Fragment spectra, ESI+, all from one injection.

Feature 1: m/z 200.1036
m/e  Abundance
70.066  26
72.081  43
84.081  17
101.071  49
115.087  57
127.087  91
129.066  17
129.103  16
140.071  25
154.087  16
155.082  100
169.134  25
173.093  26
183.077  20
C8H14N3O3+; most likely C8H13N3O3 as [M+H]+. No structure assigned. Confidence 0.81. Retention 0.8 min.
Assigned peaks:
  m/z 70.066 C4H8N+ (C4H6N2O3 lost)
  m/z 72.081 C4H10N+ (C4H4N2O3 lost)
  m/z 84.081 C5H10N+ (C3H4N2O3 lost)
  m/z 101.071 C4H9N2O+ (C4H5NO2 lost)
  m/z 115.087 C5H11N2O+ (C3H3NO2 lost)
  m/z 127.087 C6H11N2O+ (C2H3NO2 lost)
  m/z 129.066 C5H9N2O2+ (C3H5NO lost)
  m/z 129.103 C6H13N2O+ (C2HNO2 lost)
  m/z 140.071 C7H10NO2+ (CH4N2O lost)
  m/z 155.082 C7H11N2O2+ (CH3NO lost)
  m/z 173.093 C7H13N2O3+ (HCN lost)
  m/z 183.077 C8H11N2O3+ (NH3 lost)

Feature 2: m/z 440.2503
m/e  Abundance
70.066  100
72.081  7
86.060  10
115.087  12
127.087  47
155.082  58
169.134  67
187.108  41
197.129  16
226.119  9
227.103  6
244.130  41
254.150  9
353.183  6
C20H34N5O6+; most likely C20H33N5O6 as [M+H]+. No structure assigned. Class: Polypeptides. Confidence 0.94. Retention 0.8 min.
Assigned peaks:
  m/z 70.066 C4H8N+
  m/z 72.081 C4H10N+
  m/z 86.060 C4H8NO+
  m/z 115.087 C5H11N2O+
  m/z 127.087 C6H11N2O+
  m/z 155.082 C7H11N2O2+
  m/z 169.134 C9H17N2O+
  m/z 187.108 C8H15N2O3+
  m/z 197.129 C10H17N2O2+
  m/z 226.119 C10H16N3O3+
  m/z 227.103 C10H15N2O4+
  m/z 244.130 C10H18N3O4+ (C10H16N2O2 lost)
  m/z 254.150 C12H20N3O3+ (C8H14N2O3 lost)
  m/z 353.183 C16H25N4O5+ (C4H9NO lost)
Possible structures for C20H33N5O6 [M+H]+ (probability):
  CC(NC(=O)C1CCCN1C(=O)CNC(=O)C(NC(=O)C1CCCN1)C(C)C)C(=O)O (in silico), p=0.14
  other, p=0.86

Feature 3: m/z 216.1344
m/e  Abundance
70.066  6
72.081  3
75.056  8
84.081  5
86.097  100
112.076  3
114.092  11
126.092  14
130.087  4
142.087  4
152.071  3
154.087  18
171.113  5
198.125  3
C9H18N3O3+; most likely C9H17N3O3 as [M+H]+. No structure assigned. Class: Carboxylic acids and derivatives. Confidence 0.75. Retention 0.9 min.
Assigned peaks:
  m/z 70.066 C4H8N+ (C5H10N2O3 lost)
  m/z 75.056 C2H7N2O+ (C7H11NO2 lost)
  m/z 84.081 C5H10N+ (C4H8N2O3 lost)
  m/z 86.097 C5H12N+ (C4H6N2O3 lost)
  m/z 114.092 C6H12NO+ (C3H6N2O2 lost)
  m/z 126.092 C7H12NO+ (C2H6N2O2 lost)
  m/z 130.087 C6H12NO2+ (C3H6N2O lost)
  m/z 154.087 C8H12NO2+ (CH6N2O lost)
  m/z 171.113 C8H15N2O2+ (CH3NO lost)
Possible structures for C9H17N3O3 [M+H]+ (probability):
  N-(2-amino-2-oxoethyl)-2-formamido-4-methylpentanamide, CC(C)CC(NC=O)C(=O)NCC(N)=O, p=0.07
  CCC(C)C(NC=O)C(=O)NCC(N)=O (in silico), p=0.06
  other, p=0.87

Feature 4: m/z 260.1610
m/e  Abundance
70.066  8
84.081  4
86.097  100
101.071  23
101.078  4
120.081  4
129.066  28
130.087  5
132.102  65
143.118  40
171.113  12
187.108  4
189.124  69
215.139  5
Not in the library, but it fragments like Gly-Ile (CCC(C)C(NC(=O)CN)C(=O)O) offset by +71.0371 = +C3H5NO. Ion C11H22N3O4+, neutral C11H21N3O4. The scaffold is a hypothesis. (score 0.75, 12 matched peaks). Retention 0.9 min.
Assigned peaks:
  m/z 70.066 C4H8N+ (C7H14N2O4 lost)
  m/z 84.081 C5H10N+ (C6H12N2O4 lost)
  m/z 86.097 C5H12N+ (C6H10N2O4 lost)
  m/z 120.081 C8H10N+ (C3H12N2O4 lost)
  m/z 130.087 C6H12NO2+ (C5H10N2O2 lost)
  m/z 132.102 C6H14NO2+ (C5H8N2O2 lost)
  m/z 143.118 C7H15N2O+ (C4H7NO3 lost)
  m/z 171.113 C8H15N2O2+ (C3H7NO2 lost)
  m/z 187.108 C8H15N2O3+ (C3H7NO lost)
  m/z 189.124 C8H17N2O3+ (C3H5NO lost)
  m/z 215.139 C10H19N2O3+ (CH3NO lost)

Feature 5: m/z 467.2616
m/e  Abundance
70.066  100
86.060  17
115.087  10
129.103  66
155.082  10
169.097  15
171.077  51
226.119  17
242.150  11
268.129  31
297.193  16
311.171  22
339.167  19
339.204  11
C21H35N6O6+; most likely C21H34N6O6 as [M+H]+. No structure assigned. Confidence 0.96. Retention 1.0 min.
Assigned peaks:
  m/z 70.066 C4H8N+
  m/z 86.060 C4H8NO+
  m/z 115.087 C5H11N2O+
  m/z 129.103 C6H13N2O+
  m/z 155.082 C7H11N2O2+
  m/z 169.097 C8H13N2O2+
  m/z 171.077 C7H11N2O3+
  m/z 226.119 C10H16N3O3+
  m/z 242.150 C11H20N3O3+
  m/z 268.129 C12H18N3O4+ (C9H17N3O2 lost)
  m/z 297.193 C14H25N4O3+ (C7H10N2O3 lost)
  m/z 339.167 C15H23N4O5+ (C6H12N2O lost)
  m/z 339.204 C16H27N4O4+ (C5H8N2O2 lost)

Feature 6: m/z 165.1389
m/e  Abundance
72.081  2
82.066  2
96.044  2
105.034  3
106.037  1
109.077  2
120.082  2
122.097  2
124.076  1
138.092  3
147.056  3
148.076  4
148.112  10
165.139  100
The ion is C10H17N2+. Confidence 0.97. Retention 1.2 min.
Assigned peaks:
  m/z 72.081 C4H10N+ (C6H7N lost)
  m/z 82.066 C5H8N+ (C5H9N lost)
  m/z 109.077 C6H9N2+ (C4H8 lost)
  m/z 120.082 C8H10N+ (C2H7N lost)
  m/z 122.097 C8H12N+ (C2H5N lost)
  m/z 148.112 C10H14N+ (NH3 lost)
  m/z 165.139 C10H17N2+ precursor

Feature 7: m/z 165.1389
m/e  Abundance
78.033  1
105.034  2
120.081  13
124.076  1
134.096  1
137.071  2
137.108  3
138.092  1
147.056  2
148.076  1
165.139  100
The ion is C10H17N2+. Confidence 0.99. Retention 1.7 min.
Assigned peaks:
  m/z 78.033 C5H4N+ (C5H13N lost)
  m/z 120.081 C8H10N+ (C2H7N lost)
  m/z 134.096 C9H12N+ (CH5N lost)
  m/z 137.108 C8H13N2+ (C2H4 lost)
  m/z 165.139 C10H17N2+ precursor

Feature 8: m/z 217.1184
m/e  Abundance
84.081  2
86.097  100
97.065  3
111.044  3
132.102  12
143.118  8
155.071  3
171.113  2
C9H17N2O4+; most likely C9H16N2O4 as [M+H]+. No structure assigned. Class: Carboxylic acids and derivatives. Confidence 0.99. Retention 1.9 min.
Assigned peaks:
  m/z 86.097 C5H12N+ (C4H5NO4 lost)
  m/z 132.102 C6H14NO2+ (C3H3NO2 lost)
  m/z 143.118 C7H15N2O+ (C2H2O3 lost)
Possible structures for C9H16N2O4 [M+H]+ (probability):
  2-[(2-formamidoacetyl)amino]-4-methylpentanoic acid, CC(C)CC(NC(=O)CNC=O)C(=O)O, p=0.18
  other, p=0.82

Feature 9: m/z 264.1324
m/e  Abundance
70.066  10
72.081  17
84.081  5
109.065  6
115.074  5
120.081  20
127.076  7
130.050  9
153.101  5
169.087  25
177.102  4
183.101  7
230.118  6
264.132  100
The ion is C11H19N3NaO3+. Class: Carboxylic acids and derivatives. Another ion of the same compound would help confirm this. Confidence 0.98. Retention 1.9 min.
Assigned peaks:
  m/z 70.066 C4H8N+ (C7H11N2NaO3 lost)
  m/z 72.081 C4H10N+ (C7H9N2NaO3 lost)
  m/z 84.081 C5H10N+ (C6H9N2NaO3 lost)
  m/z 109.065 C7H9O+ (C4H10N3NaO2 lost)
  m/z 120.081 C8H10N+ (C3H9N2NaO3 lost)
  m/z 127.076 C7H11O2+ (C4H8N3NaO lost)
  m/z 130.050 C5H8NO3+ (C6H11N2Na lost)
  m/z 169.087 C9H13O3+ (C2H6N3Na lost)
  m/z 177.102 C10H13N2O+ (CH6NNaO2 lost)
  m/z 183.101 C10H15O3+ (CH4N3Na lost)
  m/z 264.132 C11H19N3NaO3+ precursor

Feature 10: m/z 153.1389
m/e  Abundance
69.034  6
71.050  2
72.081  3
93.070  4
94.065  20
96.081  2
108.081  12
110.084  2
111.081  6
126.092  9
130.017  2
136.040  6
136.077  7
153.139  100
The ion is C9H17N2+. Confidence 0.91. Retention 2.0 min.
Assigned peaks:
  m/z 72.081 C4H10N+ (C5H7N lost)
  m/z 93.070 C7H9+ (C2H8N2 lost)
  m/z 94.065 C6H8N+ (C3H9N lost)
  m/z 96.081 C6H10N+ (C3H7N lost)
  m/z 108.081 C7H10N+ (C2H7N lost)
  m/z 153.139 C9H17N2+ precursor

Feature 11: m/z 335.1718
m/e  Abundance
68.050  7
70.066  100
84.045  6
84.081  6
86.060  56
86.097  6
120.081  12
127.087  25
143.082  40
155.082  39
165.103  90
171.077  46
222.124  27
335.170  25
C16H23N4O4+; most likely C16H22N4O4 as [M+H]+. No structure assigned. Confidence 0.98. Retention 2.0 min.
Assigned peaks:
  m/z 68.050 C4H6N+
  m/z 70.066 C4H8N+
  m/z 84.045 C4H6NO+
  m/z 84.081 C5H10N+
  m/z 86.060 C4H8NO+
  m/z 86.097 C5H12N+
  m/z 120.081 C8H10N+
  m/z 127.087 C6H11N2O+
  m/z 143.082 C6H11N2O2+ (C10H12N2O2 lost)
  m/z 155.082 C7H11N2O2+ (C9H12N2O2 lost)
  m/z 165.103 C9H13N2O+ (C7H10N2O3 lost)
  m/z 171.077 C7H11N2O3+ (C9H12N2O lost)
  m/z 222.124 C11H16N3O2+ (C5H7NO2 lost)
  m/z 335.170 C16H23N4O4+ precursor

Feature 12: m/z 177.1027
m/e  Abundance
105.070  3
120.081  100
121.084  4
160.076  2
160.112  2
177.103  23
C10H13N2O+; most likely C10H12N2O as [M+H]+. No structure assigned. Confidence 0.83. Retention 2.1 min.
Assigned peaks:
  m/z 120.081 C8H10N+ (C2H3NO lost)
  m/z 177.103 C10H13N2O+ precursor

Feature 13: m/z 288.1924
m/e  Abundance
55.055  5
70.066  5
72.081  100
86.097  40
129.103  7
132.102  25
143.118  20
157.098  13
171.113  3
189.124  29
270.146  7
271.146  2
C13H26N3O4+; most likely C13H25N3O4 as [M+H]+. No structure assigned. Class: Polypeptides. Confidence 1.00. Retention 2.2 min.
Assigned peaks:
  m/z 55.055 C4H7+
  m/z 70.066 C4H8N+
  m/z 72.081 C4H10N+
  m/z 86.097 C5H12N+
  m/z 129.103 C6H13N2O+ (C7H13NO3 lost)
  m/z 132.102 C6H14NO2+ (C7H12N2O2 lost)
  m/z 143.118 C7H15N2O+ (C6H11NO3 lost)
  m/z 157.098 C7H13N2O2+ (C6H13NO2 lost)
  m/z 189.124 C8H17N2O3+ (C5H9NO lost)
Possible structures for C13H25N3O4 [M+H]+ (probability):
  Val-Gly-Ile, CCC(C)C(NC(=O)CNC(=O)C(N)C(C)C)C(=O)O, p=0.36
  Val-Gly-Leu, CC(C)CC(NC(=O)CNC(=O)C(N)C(C)C)C(=O)O, p=0.09
  other, p=0.55

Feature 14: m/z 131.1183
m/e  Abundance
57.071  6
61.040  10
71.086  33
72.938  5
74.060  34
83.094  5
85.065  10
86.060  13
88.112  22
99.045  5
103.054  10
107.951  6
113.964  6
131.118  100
C6H15N2O+; most likely C6H14N2O as [M+H]+. No structure assigned. Class: Organic carbonic acids and derivatives. Confidence 0.95. Retention 2.3 min.
Assigned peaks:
  m/z 57.071 C4H9+ (C2H6N2O lost)
  m/z 71.086 C5H11+ (CH4N2O lost)
  m/z 74.060 C3H8NO+ (C3H7N lost)
  m/z 85.065 C5H9O+ (CH6N2 lost)
  m/z 86.060 C4H8NO+ (C2H7N lost)
  m/z 88.112 C5H14N+ (HNCO lost)
  m/z 131.118 C6H15N2O+ precursor
Possible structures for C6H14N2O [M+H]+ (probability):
  pentylurea, CCCCCNC(N)=O, p=0.20
  3-methylbutylurea, CC(C)CCNC(N)=O, p=0.04
  other, p=0.76

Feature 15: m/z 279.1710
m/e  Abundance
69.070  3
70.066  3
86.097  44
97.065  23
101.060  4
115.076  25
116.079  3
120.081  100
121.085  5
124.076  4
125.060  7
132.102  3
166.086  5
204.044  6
C15H23N2O3+; most likely C15H22N2O3 as [M+H]+. No structure assigned. Class: Carboxylic acids and derivatives. Confidence 0.95. Retention 2.6 min.
Assigned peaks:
  m/z 86.097 C5H12N+ (C10H11NO3 lost)
  m/z 97.065 C6H9O+ (C9H14N2O2 lost)
  m/z 115.076 C6H11O2+ (C9H12N2O lost)
  m/z 120.081 C8H10N+ (C7H13NO3 lost)
  m/z 125.060 C7H9O2+ (C8H14N2O lost)
  m/z 166.086 C9H12NO2+ (C6H11NO lost)

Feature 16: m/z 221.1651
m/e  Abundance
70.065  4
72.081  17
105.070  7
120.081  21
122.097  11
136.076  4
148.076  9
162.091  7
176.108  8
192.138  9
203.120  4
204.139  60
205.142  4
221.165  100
C13H21N2O+; most likely C13H20N2O as [M+H]+. No structure assigned. Confidence 0.87. Retention 2.7 min.
Assigned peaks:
  m/z 70.065 C4H8N+ (C9H13NO lost)
  m/z 72.081 C4H10N+ (C9H11NO lost)
  m/z 105.070 C8H9+ (C5H12N2O lost)
  m/z 120.081 C8H10N+ (C5H11NO lost)
  m/z 122.097 C8H12N+ (C5H9NO lost)
  m/z 136.076 C8H10NO+ (C5H11N lost)
  m/z 148.076 C9H10NO+ (C4H11N lost)
  m/z 162.091 C10H12NO+ (C3H9N lost)
  m/z 176.108 C11H14NO+ (C2H7N lost)
  m/z 192.138 C12H18NO+ (CH3N lost)
  m/z 204.139 C13H18NO+ (NH3 lost)
  m/z 221.165 C13H21N2O+ precursor

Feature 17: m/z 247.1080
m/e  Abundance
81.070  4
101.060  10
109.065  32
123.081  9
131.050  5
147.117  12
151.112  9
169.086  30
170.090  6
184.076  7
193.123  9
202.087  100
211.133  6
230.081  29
The ion is C13H15N2O3+. Confidence 1.00. Retention 2.8 min.
Assigned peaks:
  m/z 101.060 C5H9O2+ (C8H6N2O lost)
  m/z 109.065 C7H9O+ (C6H6N2O2 lost)
  m/z 123.081 C8H11O+ (C5H4N2O2 lost)
  m/z 131.050 C9H7O+ (C4H8N2O2 lost)
  m/z 147.117 C11H15+ (C2N2O3 lost)
  m/z 151.112 C10H15O+ (C3N2O2 lost)
  m/z 169.086 C9H13O3+ (C4H2N2 lost)
  m/z 184.076 C12H10NO+ (CH5NO2 lost)
  m/z 202.087 C12H12NO2+ (CH3NO lost)
  m/z 230.081 C13H12NO3+ (NH3 lost)

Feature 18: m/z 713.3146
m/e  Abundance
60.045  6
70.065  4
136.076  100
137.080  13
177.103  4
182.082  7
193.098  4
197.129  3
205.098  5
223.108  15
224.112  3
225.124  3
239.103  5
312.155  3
The ion is C34H45N6O11+. Class: Polypeptides. Confidence 0.99. Retention 2.9 min.
Assigned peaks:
  m/z 60.045 C2H6NO+
  m/z 70.065 C4H8N+
  m/z 136.076 C8H10NO+
  m/z 182.082 C9H12NO3+
  m/z 193.098 C10H13N2O2+
  m/z 205.098 C11H13N2O2+
  m/z 223.108 C11H15N2O3+
  m/z 239.103 C11H15N2O4+

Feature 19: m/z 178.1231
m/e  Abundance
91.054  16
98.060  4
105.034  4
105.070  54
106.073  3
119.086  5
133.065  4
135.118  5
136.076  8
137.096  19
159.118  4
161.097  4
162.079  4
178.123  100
The ion is C11H16NO+. Confidence 1.00. Retention 3.3 min.
Assigned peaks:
  m/z 91.054 C7H7+ (C4H9NO lost)
  m/z 98.060 C5H8NO+ (C6H8 lost)
  m/z 105.034 C7H5O+ (C4H11N lost)
  m/z 105.070 C8H9+ (C3H7NO lost)
  m/z 119.086 C9H11+ (C2H5NO lost)
  m/z 133.065 C9H9O+ (C2H7N lost)
  m/z 135.118 C10H15+ (HNCO lost)
  m/z 136.076 C8H10NO+ (C3H6 lost)
  m/z 137.096 C9H13O+ (C2H3N lost)
  m/z 161.097 C11H13O+ (NH3 lost)
  m/z 178.123 C11H16NO+ precursor

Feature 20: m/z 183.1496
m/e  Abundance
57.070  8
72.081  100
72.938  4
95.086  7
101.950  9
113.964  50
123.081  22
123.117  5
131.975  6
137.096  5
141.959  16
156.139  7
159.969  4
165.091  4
C10H19N2O+; most likely C10H18N2O as [M+H]+. No structure assigned. Confidence 0.94. Retention 3.3 min.
Assigned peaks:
  m/z 57.070 C4H9+ (C6H10N2O lost)
  m/z 72.081 C4H10N+ (C6H9NO lost)
  m/z 95.086 C7H11+ (C3H8N2O lost)
  m/z 123.081 C8H11O+ (C2H8N2 lost)
  m/z 123.117 C9H15+ (CH4N2O lost)
  m/z 137.096 C9H13O+ (CH6N2 lost)
  m/z 156.139 C9H18NO+ (HCN lost)

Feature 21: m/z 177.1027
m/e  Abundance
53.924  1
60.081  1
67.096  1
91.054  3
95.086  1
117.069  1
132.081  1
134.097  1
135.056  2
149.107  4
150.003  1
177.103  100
The ion is C10H13N2O+. Confidence 0.98. Retention 3.3 min.
Assigned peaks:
  m/z 91.054 C7H7+ (C3H6N2O lost)
  m/z 95.086 C7H11+ (C3H2N2O lost)
  m/z 117.069 C9H9+ (CH4N2O lost)
  m/z 132.081 C9H10N+ (CH3NO lost)
  m/z 134.097 C9H12N+ (HNCO lost)
  m/z 135.056 C7H7N2O+ (C3H6 lost)
  m/z 149.107 C9H13N2+ (CO lost)
  m/z 177.103 C10H13N2O+ precursor
Possible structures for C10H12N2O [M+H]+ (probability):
  6,6-dimethyl-1,3-dihydrocyclohepta[d]imidazol-2-one, CC1(C)C=Cc2[nH]c(=O)[nH]c2C=C1, p=0.28
  other, p=0.72

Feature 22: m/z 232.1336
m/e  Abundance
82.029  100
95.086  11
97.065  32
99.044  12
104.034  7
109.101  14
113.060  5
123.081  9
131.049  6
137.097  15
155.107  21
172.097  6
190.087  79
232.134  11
The ion is C14H18NO2+. Confidence 0.91. Retention 3.5 min.
Assigned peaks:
  m/z 82.029 C4H4NO+ (C10H14O lost)
  m/z 95.086 C7H11+ (C7H7NO2 lost)
  m/z 97.065 C6H9O+ (C8H9NO lost)
  m/z 99.044 C5H7O2+ (C9H11N lost)
  m/z 109.101 C8H13+ (C6H5NO2 lost)
  m/z 113.060 C6H9O2+ (C8H9N lost)
  m/z 123.081 C8H11O+ (C6H7NO lost)
  m/z 131.049 C9H7O+ (C5H11NO lost)
  m/z 137.097 C9H13O+ (C5H5NO lost)
  m/z 155.107 C9H15O2+ (C5H3N lost)
  m/z 190.087 C11H12NO2+ (C3H6 lost)
  m/z 232.134 C14H18NO2+ precursor

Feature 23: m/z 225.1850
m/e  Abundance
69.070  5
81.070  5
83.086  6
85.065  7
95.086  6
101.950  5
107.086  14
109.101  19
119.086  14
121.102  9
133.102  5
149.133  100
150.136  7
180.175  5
C14H25O2+; most likely C14H24O2 as [M+H]+. No structure assigned. Confidence 0.90. Retention 4.0 min.
Assigned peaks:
  m/z 69.070 C5H9+ (C9H16O2 lost)
  m/z 81.070 C6H9+ (C8H16O2 lost)
  m/z 83.086 C6H11+ (C8H14O2 lost)
  m/z 85.065 C5H9O+ (C9H16O lost)
  m/z 95.086 C7H11+ (C7H14O2 lost)
  m/z 107.086 C8H11+ (C6H14O2 lost)
  m/z 109.101 C8H13+ (C6H12O2 lost)
  m/z 119.086 C9H11+ (C5H14O2 lost)
  m/z 121.102 C9H13+ (C5H12O2 lost)
  m/z 149.133 C11H17+ (C3H8O2 lost)

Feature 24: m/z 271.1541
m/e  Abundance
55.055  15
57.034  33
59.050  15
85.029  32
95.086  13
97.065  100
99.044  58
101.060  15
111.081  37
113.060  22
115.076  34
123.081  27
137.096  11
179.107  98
The ion is C14H23O5+. Confidence 0.91. Retention 4.0 min.
Assigned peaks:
  m/z 55.055 C4H7+
  m/z 57.034 C3H5O+
  m/z 59.050 C3H7O+
  m/z 85.029 C4H5O2+ (C10H18O3 lost)
  m/z 95.086 C7H11+ (C7H12O5 lost)
  m/z 97.065 C6H9O+ (C8H14O4 lost)
  m/z 99.044 C5H7O2+ (C9H16O3 lost)
  m/z 101.060 C5H9O2+ (C9H14O3 lost)
  m/z 111.081 C7H11O+ (C7H12O4 lost)
  m/z 113.060 C6H9O2+ (C8H14O3 lost)
  m/z 115.076 C6H11O2+ (C8H12O3 lost)
  m/z 123.081 C8H11O+ (C6H12O4 lost)
  m/z 137.096 C9H13O+ (C5H10O4 lost)
  m/z 179.107 C11H15O2+ (C3H8O3 lost)

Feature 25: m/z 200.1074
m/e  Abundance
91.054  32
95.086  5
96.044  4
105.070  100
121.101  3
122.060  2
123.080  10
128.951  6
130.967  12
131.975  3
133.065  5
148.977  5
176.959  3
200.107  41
The ion is C13H14NO+. Confidence 0.98. Retention 4.1 min.
Assigned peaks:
  m/z 91.054 C7H7+ (C6H7NO lost)
  m/z 95.086 C7H11+ (C6H3NO lost)
  m/z 96.044 C5H6NO+ (C8H8 lost)
  m/z 105.070 C8H9+ (C5H5NO lost)
  m/z 123.080 C8H11O+ (C5H3N lost)
  m/z 133.065 C9H9O+ (C4H5N lost)
  m/z 200.107 C13H14NO+ precursor

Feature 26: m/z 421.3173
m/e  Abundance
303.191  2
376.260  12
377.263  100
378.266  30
Unassigned. Retention 4.9 min.

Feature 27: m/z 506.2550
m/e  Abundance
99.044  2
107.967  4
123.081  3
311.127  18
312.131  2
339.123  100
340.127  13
Unassigned. Retention 6.1 min.

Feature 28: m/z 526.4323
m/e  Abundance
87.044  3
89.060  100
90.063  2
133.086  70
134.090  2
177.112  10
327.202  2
C27H60NO8+; most likely C27H56O8 as [M+NH4]+. No structure assigned. Class: Organooxygen compounds. Confidence 0.97. Retention 6.7 min.
Possible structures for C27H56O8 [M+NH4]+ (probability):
  CCCCCCCCCCCCCOCCOCCOCCOCCOCCOCCOCCO, p=0.19
  CCCCCCCCCCCC(C)OCCOCCOCCOCCOCCOCCOCCO (in silico), p=0.10
  other, p=0.71

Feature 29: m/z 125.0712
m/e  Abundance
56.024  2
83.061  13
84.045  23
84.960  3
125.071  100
The ion is C6H9N2O+. Confidence 0.98. Retention 7.4 min.
Assigned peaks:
  m/z 83.061 C4H7N2+ (C2H2O lost)
  m/z 84.045 C4H6NO+ (C2H3N lost)
  m/z 125.071 C6H9N2O+ precursor

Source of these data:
Source: Homo sapiens
MS platform: Q Exactive
Preparation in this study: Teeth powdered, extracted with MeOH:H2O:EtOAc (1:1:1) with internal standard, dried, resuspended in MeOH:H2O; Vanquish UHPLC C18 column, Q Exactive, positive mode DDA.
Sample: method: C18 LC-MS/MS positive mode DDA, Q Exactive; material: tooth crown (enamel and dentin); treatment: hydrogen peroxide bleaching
Data set: phase 3 300 human teeth samples
